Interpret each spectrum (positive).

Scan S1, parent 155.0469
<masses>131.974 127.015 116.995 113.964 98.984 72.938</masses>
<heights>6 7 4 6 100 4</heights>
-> Ion formula C4H12O4P+; adduct and structure open. Likely class: Organic phosphoric acids and derivatives. Possibly formed in the source. It comes off at 8.5 min. Energy setting: 30.
Fragment ions: 98.984: H4O4P+ (loss of C4H8); 127.015: C2H8O4P+ (loss of C2H4)

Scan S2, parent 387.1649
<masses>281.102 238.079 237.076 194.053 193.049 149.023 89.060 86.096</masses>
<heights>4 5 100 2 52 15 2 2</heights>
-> Ion C18H27O9+, likely [M+H]+ of C18H26O9; structure open. Likely class: Benzene and substituted derivatives. It comes off at 8.3 min. Energy setting: 30.
Fragment ions: 149.023: C8H5O3+; 193.049: C10H9O4+; 237.076: C12H13O5+
Candidates for C18H26O9 [M+H]+, with the chance of each: 0.33 O=C(OCCOCCO)c1ccccc1C(=O)OCCOCCOCCO; 0.09 O=C(OCCOCCO)c1ccc(C(=O)OCCOCCOCCO)cc1 (in silico); 0.58 not listed

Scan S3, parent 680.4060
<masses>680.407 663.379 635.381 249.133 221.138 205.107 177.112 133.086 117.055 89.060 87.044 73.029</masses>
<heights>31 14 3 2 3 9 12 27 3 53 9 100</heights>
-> Ion C29H62NO16+, likely [M+NH4]+ of C29H58O16; structure open. Likely class: Carboxylic acids and derivatives. It comes off at 8.3 min. Energy setting: 30.
Fragment ions: 73.029: C3H5O2+; 87.044: C4H7O2+; 89.060: C4H9O2+; 177.112: C8H17O4+; 205.107: C9H17O5+; 663.379: C29H59O16+ (loss of NH3); 680.407: C29H62NO16+ precursor
Candidates for C29H58O16 [M+NH4]+, with the chance of each: 0.18 O=COCCOCCOCCOCCOCCOCCOCCOCCOCCOCCOCCOCCOCCOCCO (in silico); 0.07 O=C(O)CCOCCOCCOCCOCCOCCOCCOCCOCCOCCOCCOCCOCCOCCO; 0.04 COC(=O)COCCOCCOCCOCCOCCOCCOCCOCCOCCOCCOCCOCCOCCO; 0.71 not listed

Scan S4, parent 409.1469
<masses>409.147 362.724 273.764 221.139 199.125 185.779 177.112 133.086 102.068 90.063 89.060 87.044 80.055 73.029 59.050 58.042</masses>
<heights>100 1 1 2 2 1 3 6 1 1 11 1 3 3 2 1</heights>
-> Ion C18H26NaO9+, likely [M+Na]+ of C18H26O9; structure open. Likely class: Benzene and substituted derivatives. This ion alone may not settle the call. It comes off at 8.4 min. Energy setting: 30.
Fragment ions: 59.050: C3H7O+; 73.029: C3H5O2+; 87.044: C4H7O2+; 89.060: C4H9O2+; 177.112: C8H17O4+; 221.139: C10H21O5+; 409.147: C18H26NaO9+ precursor

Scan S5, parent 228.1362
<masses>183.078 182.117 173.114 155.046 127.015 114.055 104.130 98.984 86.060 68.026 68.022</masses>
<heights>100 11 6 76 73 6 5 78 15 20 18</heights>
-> Ion C8H23NO4P+, likely [M+NH4]+ of C8H19O4P; structure open. Likely class: Organic phosphoric acids and derivatives. It comes off at 8.5 min. Energy setting: 30.
Fragment ions: 98.984: H4O4P+; 127.015: C2H8O4P+; 155.046: C4H12O4P+ (loss of C4H11N); 183.078: C6H16O4P+ (loss of C2H7N)
Candidates for C8H19O4P [M+NH4]+, with the chance of each: 0.40 butyl diethyl phosphate, CCCCOP(=O)(OCC)OCC; 0.03 diethyl 2-methylpropyl phosphate, CCOP(=O)(OCC)OCC(C)C; 0.57 not listed

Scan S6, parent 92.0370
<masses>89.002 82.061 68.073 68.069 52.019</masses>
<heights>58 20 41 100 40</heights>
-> No annotation. It comes off at 8.2 min. Energy setting: 30.

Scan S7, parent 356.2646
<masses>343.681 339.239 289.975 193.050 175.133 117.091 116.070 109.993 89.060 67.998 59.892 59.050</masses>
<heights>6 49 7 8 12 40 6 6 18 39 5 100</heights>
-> Ion C16H38NO7+, likely [M+NH4]+ of C16H34O7; structure open. Likely class: Organooxygen compounds. It comes off at 8.2 min. Energy setting: 30.
Fragment ions: 59.050: C3H7O+; 89.060: C4H9O2+; 117.091: C6H13O2+; 175.133: C9H19O3+; 339.239: C16H35O7+ (loss of NH3)
Candidates for C16H34O7 [M+NH4]+, with the chance of each: 0.12 CC(CO)OCC(C)OCC(C)OCC(C)OCCOCCO (in silico); 0.05 COCC(O)COC(C)COC(C)COC(C)COC(C)CO; 0.04 OCCCOCCCOCCCOCCCOCCOCCO (in silico); 0.03 CC(O)COC(C)COC(C)COC(C)COCCOCCO; 0.76 not listed

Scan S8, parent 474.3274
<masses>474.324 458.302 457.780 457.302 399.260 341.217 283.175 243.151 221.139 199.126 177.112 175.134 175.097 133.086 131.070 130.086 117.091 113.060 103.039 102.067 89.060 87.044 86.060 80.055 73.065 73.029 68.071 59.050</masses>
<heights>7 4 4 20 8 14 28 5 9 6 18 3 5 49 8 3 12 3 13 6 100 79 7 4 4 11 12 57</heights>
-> Ion C21H48NO10+, likely [M+NH4]+ of C21H44O10; structure open. Likely class: Organooxygen compounds. It comes off at 8.2 min. Energy setting: 30.
Fragment ions: 59.050: C3H7O+; 73.029: C3H5O2+; 73.065: C4H9O+; 87.044: C4H7O2+; 89.060: C4H9O2+; 103.039: C4H7O3+; 117.091: C6H13O2+; 131.070: C6H11O3+; 175.097: C8H15O4+; 177.112: C8H17O4+; 221.139: C10H21O5+; 283.175: C12H27O7+; 341.217: C15H33O8+; 399.260: C18H39O9+ (loss of C3H9NO); 457.302: C21H45O10+ (loss of NH3); 474.324: C21H48NO10+ precursor
Candidates for C21H44O10 [M+NH4]+, with the chance of each: 0.12 CC(CO)OCC(C)OCC(C)OCCOCCOCCOCCOCCOCCO (in silico); 0.04 CC(O)COC(C)COC(C)COCCOCCOCCOCCOCCOCCO (in silico); 0.84 not listed

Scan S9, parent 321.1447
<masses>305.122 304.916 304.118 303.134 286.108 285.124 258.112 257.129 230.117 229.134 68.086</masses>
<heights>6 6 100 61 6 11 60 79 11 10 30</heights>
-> Ion formula C16H21N2O5+; adduct and structure open. It comes off at 8.2 min. Energy setting: 30.
Fragment ions: 229.134: C14H17N2O+ (loss of C2H4O4); 230.117: C14H16NO2+ (loss of C2H5NO3); 257.129: C15H17N2O2+ (loss of CH2O2 + H2O); 258.112: C15H16NO3+ (loss of CH5NO2); 285.124: C16H17N2O3+ (loss of 2 H2O); 286.108: C16H16NO4+ (loss of H2O + NH3); 303.134: C16H19N2O4+ (loss of H2O); 304.118: C16H18NO5+ (loss of NH3)

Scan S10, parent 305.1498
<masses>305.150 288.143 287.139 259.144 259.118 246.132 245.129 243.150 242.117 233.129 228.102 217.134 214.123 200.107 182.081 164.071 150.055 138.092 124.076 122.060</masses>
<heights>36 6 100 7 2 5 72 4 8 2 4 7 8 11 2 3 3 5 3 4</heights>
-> Ion C16H21N2O4+, likely [M+H]+ of C16H20N2O4; structure open. Likely class: Pyrrolines. It comes off at 8.2 min. Energy setting: 30.
Fragment ions: 122.060: C7H8NO+; 138.092: C8H12NO+; 200.107: C13H14NO+; 214.123: C14H16NO+ (loss of C2H5NO3); 217.134: C13H17N2O+ (loss of C3H4O3); 242.117: C15H16NO2+ (loss of CH5NO2); 243.150: C15H19N2O+ (loss of CH2O3); 245.129: C14H17N2O2+ (loss of C2H4O2); 259.144: C15H19N2O2+ (loss of CH2O2); 287.139: C16H19N2O3+ (loss of H2O); 305.150: C16H21N2O4+ precursor
Candidates for C16H20N2O4 [M+H]+, with the chance of each: 0.15 CCC1=C(C=C2NC(=O)C(CCC(=O)O)=C2C)NC(=O)C1C; 0.14 CCC1C(=O)NC(C=C2NC(=O)C(CCC(=O)O)=C2C)=C1C; 0.71 not listed

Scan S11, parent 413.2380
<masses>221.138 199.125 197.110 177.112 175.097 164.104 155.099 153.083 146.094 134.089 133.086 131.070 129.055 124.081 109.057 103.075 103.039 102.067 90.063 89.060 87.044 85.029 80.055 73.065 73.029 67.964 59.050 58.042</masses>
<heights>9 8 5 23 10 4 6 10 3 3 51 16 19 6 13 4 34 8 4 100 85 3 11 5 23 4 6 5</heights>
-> Ion C18H37O10+, likely [M+H]+ of C18H36O10; structure open. It comes off at 8.2 min. Energy setting: 30.
Fragment ions: 59.050: C3H7O+; 73.029: C3H5O2+; 73.065: C4H9O+; 87.044: C4H7O2+; 89.060: C4H9O2+; 103.039: C4H7O3+; 129.055: C6H9O3+; 131.070: C6H11O3+; 175.097: C8H15O4+; 177.112: C8H17O4+; 221.138: C10H21O5+
Candidates for C18H36O10 [M+H]+, with the chance of each: 0.06 CCOC(=O)COCCOCCOCCOCCOCCOCCOCCO; 0.04 COC(=O)CCOCCOCCOCCOCCOCCOCCOCCO; 0.03 OCCOCCOC=COCCOCCOCCOCCOCCOCCO (in silico); 0.87 not listed

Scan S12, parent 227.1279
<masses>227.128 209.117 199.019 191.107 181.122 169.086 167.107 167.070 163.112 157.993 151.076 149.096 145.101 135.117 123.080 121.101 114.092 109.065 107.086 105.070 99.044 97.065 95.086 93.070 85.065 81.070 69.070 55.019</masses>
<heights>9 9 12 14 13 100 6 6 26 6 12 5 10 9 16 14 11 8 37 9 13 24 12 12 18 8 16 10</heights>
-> Ion formula C12H19O4+; adduct and structure open. It comes off at 8.4 min. Energy setting: 30.
Fragment ions: 55.019: C3H3O+; 69.070: C5H9+; 81.070: C6H9+; 85.065: C5H9O+; 93.070: C7H9+; 95.086: C7H11+; 97.065: C6H9O+; 99.044: C5H7O2+; 105.070: C8H9+; 107.086: C8H11+; 109.065: C7H9O+; 121.101: C9H13+; 123.080: C8H11O+; 135.117: C10H15+ (loss of C2H4O4); 145.101: C11H13+ (loss of CH6O4); 149.096: C10H13O+ (loss of C2H6O3); 151.076: C9H11O2+ (loss of C3H8O2); 163.112: C11H15O+ (loss of CH2O2 + H2O); 167.070: C9H11O3+ (loss of C3H8O); 167.107: C10H15O2+ (loss of C2H4O2); 169.086: C9H13O3+ (loss of C3H6O); 181.122: C11H17O2+ (loss of CH2O2); 191.107: C12H15O2+ (loss of 2 H2O); 209.117: C12H17O3+ (loss of H2O); 227.128: C12H19O4+ precursor

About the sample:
Instrument: Thermo Scientific Q Exactive Plus
